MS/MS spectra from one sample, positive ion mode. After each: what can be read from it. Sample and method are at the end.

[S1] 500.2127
68.9980 3
85.0290 7 C4H5O2+
107.0495 5 C7H7O+
109.0289 5 C6H5O2+
111.0444 6 C6H7O2+
112.0159 6
121.0650 10 C8H9O+
122.0730 7
127.0391 51 C6H7O3+
139.0390 8 C7H7O3+
147.0443 4
149.0962 7 C10H13O+
155.0339 100 C7H7O4+
163.0753 7 C10H11O2+
167.1068 6 C10H15O2+
181.0855 3
321.1331 34 C17H21O6+
Annotation?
Formula only (level 4): C23H30O11, [M+NH4]+. Collision energy 27.5.

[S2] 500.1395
65.0394 6 C5H5+
81.0342 5 C5H5O+
85.0290 5 C4H5O2+
93.0340 10 C6H5O+
111.0443 19 C6H7O2+
137.0234 100 C7H5O3+
139.0389 54 C7H7O3+
147.0440 11 C9H7O2+
155.0338 54 C7H7O4+
167.0339 47 C8H7O4+
What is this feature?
Likely formula C21H22O13 ([M+NH4]+, ion C21H26NO13+). Estimated probability 0.96. Collision energy 27.5.
Ranked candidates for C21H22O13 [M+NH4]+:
0.15 O=C(O)Cc1c(O)cc(OC2OC(CO)C(O)C(O)C2O)cc1OC(=O)c1ccc(O)c(O)c1
0.04 O=C(O)Cc1c(O)cc(O)cc1OC1OC(COC(=O)c2ccc(O)c(O)c2)C(O)C(O)C1O (in silico)
0.81 none of these

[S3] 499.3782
67.0551 35 C5H7+
69.0707 25 C5H9+
79.0550 26 C6H7+
81.0706 66 C6H9+
91.0548 30 C7H7+
93.0704 74 C7H9+
95.0861 100 C7H11+
105.0702 61 C8H9+
107.0860 85 C8H11+
109.1015 45 C8H13+
119.0858 81 C9H11+
121.1014 68 C9H13+
123.1171 25 C9H15+
133.1013 61 C10H13+
135.1170 40 C10H15+
145.1011 48 C11H13+
147.1168 56 C11H15+
159.1170 44 C12H15+
161.1325 57 C12H17+
173.1325 50 C13H17+
175.1482 33 C13H19+
189.1641 26 C14H21+
What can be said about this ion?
Ion formula C32H51O4+; adduct and structure open. Class: Prenol lipids. Estimated probability 1.00. Collision energy 27.5.

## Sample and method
Source given for the study: Schisandra chinensis
Mass spectrometer: Q Exactive
Dataset: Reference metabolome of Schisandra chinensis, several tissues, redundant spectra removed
